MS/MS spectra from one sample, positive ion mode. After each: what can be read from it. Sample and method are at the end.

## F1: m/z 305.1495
strong (>30%): 164.071 [C9H10NO2+]
medium (5-30%): 90.977 91.912 136.076 [C8H10NO+] 143.177 180.103 [C10H14NO2+] 182.081 [C9H12NO3+] 287.139 [C16H19N2O3+ (H2O lost)]
weak (<5%): 203.886
-> Ion formula C16H21N2O4+; adduct and structure open. Class: Pyridines and derivatives. Observed at 2.9 min.

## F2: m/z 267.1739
strong (>30%): 249.164 [C19H21+ (H2O lost)] 267.175 [precursor]
medium (5-30%): 71.034 74.021 76.936 91.912 115.942 207.118 [C16H15+ (C3H8O lost)] 221.133 [C17H17+ (C2H6O lost)]
-> Ion formula C19H23O+; adduct and structure open. Observed at 2.9 min.
Ranked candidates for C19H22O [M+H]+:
0.09 3-methyl-6-naphthalen-1-yl-2-prop-2-enyloxane, C=CCC1OC(c2cccc3ccccc23)CCC1C
0.05 2,2,3,3-tetramethyl-4,4-diphenyloxetane, CC1(C)OC(c2ccccc2)(c2ccccc2)C1(C)C
0.04 3-[4-(4-propan-2-ylphenyl)phenyl]but-2-en-1-ol, CC(=CCO)c1ccc(-c2ccc(C(C)C)cc2)cc1
0.82 something else

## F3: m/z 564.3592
strong (>30%): 89.060 [C4H9O2+] 133.086 [C6H13O3+]
medium (5-30%): 87.044 [C4H7O2+] 177.112 [C8H17O4+]
-> C24H50O13, seen as [M+NH4]+. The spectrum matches dodecaethylene glycol, OCCOCCOCCOCCOCCOCCOCCOCCOCCOCCOCCOCCO (MSI level 2). (Organic oxygen compounds > Organooxygen compounds). Observed at 3.0 min.

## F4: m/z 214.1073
strong (>30%): 86.060 [C4H8NO+] 88.076 [C4H10NO+] 214.107 [precursor]
medium (5-30%): 72.081 [C4H10N+] 83.086 [C6H11+] 84.960 86.097 [C5H12N+] 87.068 91.913 131.930 141.001 149.941 158.928 196.097 [C10H14NO3+ (H2O lost)]
weak (<5%): 53.039 [C4H5+] 58.066 [C3H8N+] 70.065 [C4H8N+] 120.024
-> Ion formula C10H16NO4+; adduct and structure open. Observed at 3.0 min.

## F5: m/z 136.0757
strong (>30%): 91.054 [C7H7+ (CH3NO lost)] 136.076 [precursor]
medium (5-30%): 53.040 [C4H5+ (C4H5NO lost)] 70.942 79.054 [C6H7+ (C2H3NO lost)] 81.070 [C6H9+ (C2HNO lost)] 93.070 [C7H9+ (HNCO lost)] 107.050 [C7H7O+ (CH3N lost)] 111.969 117.070 128.066
-> Ion formula C8H10NO+; adduct and structure open. Observed at 3.0 min.

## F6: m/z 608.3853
strong (>30%): 89.060 [C4H9O2+] 133.086 [C6H13O3+]
medium (5-30%): 87.044 [C4H7O2+] 177.112 [C8H17O4+]
-> Tentative: HO-PEG13-OH (C26H54O14, [M+NH4]+), OCCOCCOCCOCCOCCOCCOCCOCCOCCOCCOCCOCCOCCO, or a close isomer. Observed at 3.0 min.

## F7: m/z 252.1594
strong (>30%): 206.154 [C13H20NO+ (CH2O2 lost)] 234.149 [C14H20NO2+ (H2O lost)] 252.159 [precursor]
weak (<5%): 207.157 235.151
-> C14H22NO3+; most likely C14H21NO3 as [M+H]+. No structure assigned. Observed at 3.0 min.
Ranked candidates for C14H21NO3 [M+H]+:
0.10 CC(C)CC(NCCc1ccc(O)cc1)C(=O)O
0.06 8-(5-hydroxy-6-methyl-2-pyridinyl)octanoic acid, Cc1nc(CCCCCCCC(=O)O)ccc1O
0.05 2-[(2-hydroxy-2-phenylethyl)amino]-4-methylpentanoic acid, CC(C)CC(NCC(O)c1ccccc1)C(=O)O
0.79 something else

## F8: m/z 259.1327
strong (>30%): 186.104 [C13H14O+•] 259.133 [precursor]
medium (5-30%): 86.097 187.108 199.112 [C14H15O+ (C2H4O2 lost)] 244.110 [C15H16O3+•]
-> Ion formula C16H19O3+; adduct and structure open. Observed at 3.1 min.

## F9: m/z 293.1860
strong (>30%): 108.081 [C7H10N+] 168.102 [C9H14NO2+]
medium (5-30%): 126.092 [C7H12NO+] 150.092 [C9H12NO+] 169.105 275.176 [C16H23N2O2+ (H2O lost)] 293.187 [precursor]
weak (<5%): 83.086 [C6H11+]
-> Ion formula C16H25N2O3+; adduct and structure open. Observed at 3.1 min.

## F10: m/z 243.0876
strong (>30%): 243.088 [precursor]
medium (5-30%): 172.087 [C10H10N3+ (C2HNO2 lost)] 216.078 [C11H10N3O2+ (HCN lost)]
weak (<5%): 164.083 198.067 [C11H8N3O+ (CH3NO lost)] 200.082 [C11H10N3O+ (HNCO lost)]
-> [M+H]+ of C12H10N4O2: lumichrome, Cc1cc2nc3[nH]c(=O)[nH]c(=O)c3nc2cc1C. Class: Pteridines and derivatives. Observed at 3.2 min.
Ranked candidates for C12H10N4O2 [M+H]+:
0.95 lumichrome, Cc1cc2nc3[nH]c(=O)[nH]c(=O)c3nc2cc1C
0.05 something else

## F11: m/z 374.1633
strong (>30%): 259.133 [C16H19O3+] 321.116 [C17H21O4S+ (2 H2O + NH3 lost)]
medium (5-30%): 186.104 [C13H14O+•] 241.123 [C16H17O2+] 260.136 293.121 [C16H21O3S+ (CH7NO3 lost)] 322.119
weak (<5%): 95.111 197.122 211.912 265.090 [C14H17O3S+]
-> C17H28NO6S+; most likely C17H24O6S as [M+NH4]+. No structure assigned. Observed at 3.3 min.

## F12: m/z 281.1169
strong (>30%): 107.049 [C7H7O+] 281.117 [precursor]
medium (5-30%): 133.065 [C9H9O+] 145.065 [C10H9O+] 161.060 [C10H9O2+] 187.075 [C12H11O2+ (C6H6O lost)] 263.107 [C18H15O2+ (H2O lost)]
weak (<5%): 121.065 [C8H9O+] 125.096 169.041 192.827 237.835 247.918
-> Ion formula C18H17O3+; adduct and structure open. Observed at 3.3 min.

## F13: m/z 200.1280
strong (>30%): 126.091 [C7H12NO+ (C3H6O2 lost)] 200.128 [precursor]
medium (5-30%): 55.055 [C4H7+] 83.086 [C6H11+]
-> Ion formula C10H18NO3+; adduct and structure open. Observed at 3.3 min.

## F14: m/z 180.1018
strong (>30%): 180.102 [precursor]
medium (5-30%): 56.965 97.991 120.081 [C8H10N+ (C2H4O2 lost)] 121.089 [C8H11N+•] 138.091 [C8H12NO+ (C2H2O lost)] 162.091 [C10H12NO+ (H2O lost)]
weak (<5%): 72.937 90.948 110.097 [C7H12N+ (C3H2O2 lost)] 113.964 116.002 116.972 134.012 134.097 [C9H12N+ (CH2O2 lost)] 136.112 [C9H14N+ (CO2 lost)] 139.095 139.988 152.053
-> Ion formula C10H14NO2+; adduct and structure open. Observed at 3.3 min.

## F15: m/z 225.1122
strong (>30%): 137.060 [C8H9O2+ (C4H8O2 lost)]
medium (5-30%): 161.096 [C11H13O+ (CH2O2 + H2O lost)] 179.107 [C11H15O2+ (CH2O2 lost)] 207.102 [C12H15O3+ (H2O lost)]
weak (<5%): 162.007
-> C12H17O4+; most likely C12H16O4 as [M+H]+. No structure assigned. Observed at 3.4 min.

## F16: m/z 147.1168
strong (>30%): 91.054 [C7H7+ (C4H8 lost)] 105.070 [C8H9+ (C3H6 lost)] 119.086 [C9H11+ (C2H4 lost)] 147.117 [precursor]
medium (5-30%): 67.055 [C5H7+ (C6H8 lost)] 69.070 [C5H9+ (C6H6 lost)] 79.054 [C6H7+ (C5H8 lost)] 81.070 [C6H9+ (C5H6 lost)] 123.964 124.015
weak (<5%): 64.928 93.070 [C7H9+ (C4H6 lost)] 106.073
-> Ion formula C11H15+; adduct and structure open. Observed at 3.4 min.

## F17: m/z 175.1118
strong (>30%): 175.112 [precursor]
medium (5-30%): 91.054 [C7H7+ (C5H8O lost)] 105.070 [C8H9+ (C4H6O lost)] 119.086 [C9H11+ (C3H4O lost)] 129.070 [C10H9+ (C2H6O lost)] 131.086 [C10H11+ (C2H4O lost)] 133.101 [C10H13+ (C2H2O lost)] 147.117 [C11H15+ (CO lost)] 157.101 [C12H13+ (H2O lost)]
weak (<5%): 55.018 [C3H3O+] 56.913 65.033 67.055 [C5H7+] 79.054 [C6H7+ (C6H8O lost)] 81.070 [C6H9+ (C6H6O lost)] 88.022 92.950 130.032 135.045 151.938
-> Ion formula C12H15O+; adduct and structure open. Observed at 3.4 min.

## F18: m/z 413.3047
strong (>30%): 81.070 [C6H9+] 251.179 [C19H23+] 377.284 [C27H37O+ (2 H2O lost)] 395.295 [C27H39O2+ (H2O lost)] 413.305 [precursor]
medium (5-30%): 83.086 [C6H11+] 95.086 [C7H11+] 109.101 [C8H13+] 119.085 [C9H11+] 133.101 [C10H13+] 141.091 [C8H13O2+] 143.086 [C11H11+] 145.101 [C11H13+] 157.102 [C12H13+] 159.117 [C12H15+] 169.101 [C13H13+] 187.149 [C14H19+] 223.149 [C17H19+] 225.164 [C17H21+] 249.163 307.204 396.301
-> Ion formula C27H41O3+; adduct and structure open. Class: Steroids and steroid derivatives. Observed at 3.4 min.

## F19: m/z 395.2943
strong (>30%): 377.284 [C27H37O+ (H2O lost)] 395.294 [precursor]
medium (5-30%): 67.055 [C5H7+] 81.070 [C6H9+] 95.085 [C7H11+] 105.070 [C8H9+] 107.085 [C8H11+] 109.101 [C8H13+] 133.101 [C10H13+] 145.101 [C11H13+] 147.117 [C11H15+] 157.101 [C12H13+] 159.116 169.101 [C13H13+] 181.101 [C14H13+] 183.117 [C14H15+] 195.117 [C15H15+] 209.133 [C16H17+] 223.147 [C17H19+] 250.171 [C19H22+•] 251.179 [C19H23+] 393.180
-> Ion formula C27H39O2+; adduct and structure open. Class: Steroids and steroid derivatives. Observed at 3.4 min.

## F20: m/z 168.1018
strong (>30%): 84.960 108.081 [C7H10N+ (C2H4O2 lost)]
medium (5-30%): 102.970 150.091 [C9H12NO+ (H2O lost)] 168.102 [precursor]
-> C9H14NO2+; most likely C9H13NO2 as [M+H]+. No structure assigned. Observed at 3.4 min.

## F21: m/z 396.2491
strong (>30%): 110.072 [C5H8N3+] 396.250 [precursor]
medium (5-30%): 156.077 [C6H10N3O2+] 350.244 [C19H32N3O3+ (CH2O2 lost)]
weak (<5%): 66.946 81.070 [C6H9+] 87.044 [C4H7O2+] 95.060 [C5H7N2+] 109.102 [C8H13+] 112.087 [C5H10N3+] 115.039 [C5H7O3+] 299.163 [C17H21N3O2+•]
-> C20H34N3O5+; most likely C20H33N3O5 as [M+H]+. No structure assigned. Class: Carboxylic acids and derivatives. Observed at 3.4 min.
Ranked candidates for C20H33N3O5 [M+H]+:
0.20 O=C(O)CCCCCCCCCCCCC(=O)NC(Cc1cnc[nH]1)C(=O)O (in silico)
0.80 something else

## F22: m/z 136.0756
strong (>30%): 91.054 [C7H7+ (CH3NO lost)] 93.070 [C7H9+ (HNCO lost)] 107.086 136.076 [precursor]
medium (5-30%): 67.054 [C5H7+ (C3H3NO lost)] 70.942 81.070 [C6H9+ (C2HNO lost)] 94.058 95.086 109.065 [C7H9O+ (HCN lost)] 111.968 121.089
-> Ion formula C8H10NO+; adduct and structure open. Observed at 3.5 min.

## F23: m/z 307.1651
strong (>30%): 97.065 [C6H9O+] 122.060 [C7H8NO+] 138.091 [C8H12NO+] 150.055 [C8H8NO2+] 272.128 [C16H18NO3+ (H2O + NH3 lost)] 289.154 [C16H21N2O3+ (H2O lost)]
medium (5-30%): 95.086 [C7H11+] 108.045 [C6H6NO+] 140.107 [C8H14NO+] 160.077 [C10H10NO+] 164.071 [C9H10NO2+] 180.101 [C10H14NO2+] 181.106 202.122 [C13H16NO+] 216.138 [C14H18NO+ (C2H5NO3 lost)] 230.118 [C14H16NO2+ (C2H7NO2 lost)] 244.096 [C14H14NO3+ (C2H9NO lost)] 244.133 [C15H18NO2+ (CH5NO2 lost)] 289.180 290.139 [C16H20NO4+ (NH3 lost)] 307.162 [precursor]
weak (<5%): 133.065 [C9H9O+]
-> Ion formula C16H23N2O4+; adduct and structure open. Observed at 3.5 min.

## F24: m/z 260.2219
strong (>30%): 224.201 [C14H26NO+ (2 H2O lost)] 242.211 [C14H28NO2+ (H2O lost)] 260.222 [precursor]
medium (5-30%): 69.070 [C5H9+] 91.912 95.086 [C7H11+] 119.085 [C9H11+] 215.180 231.824 243.217
weak (<5%): 147.974
-> C14H30NO3+; most likely C14H29NO3 as [M+H]+. No structure assigned. Class: Fatty Acyls. Observed at 3.5 min.

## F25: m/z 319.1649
strong (>30%): 148.076 [C9H10NO+] 166.086 [C9H12NO2+] 194.081 [C10H12NO3+]
medium (5-30%): 124.076 [C7H10NO+] 256.097 [C15H14NO3+ (C2H9NO lost)] 273.160 [C16H21N2O2+ (CH2O2 lost)] 301.154 [C17H21N2O3+ (H2O lost)]
weak (<5%): 149.079 167.090 176.070 [C10H10NO2+]
-> C17H23N2O4+; most likely C17H22N2O4 as [M+H]+. No structure assigned. Observed at 3.6 min.

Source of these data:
Organism: Rattus norvegicus
Acquired on: Q Exactive
Preparation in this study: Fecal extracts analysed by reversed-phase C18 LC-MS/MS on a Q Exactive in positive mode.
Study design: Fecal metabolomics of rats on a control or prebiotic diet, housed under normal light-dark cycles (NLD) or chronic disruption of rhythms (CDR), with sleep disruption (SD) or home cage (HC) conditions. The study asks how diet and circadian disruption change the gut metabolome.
Treatment: control diet
Material: feces
Setting: normal light-dark cycle
Dataset: ONR Primary - Rat - fecal
Repository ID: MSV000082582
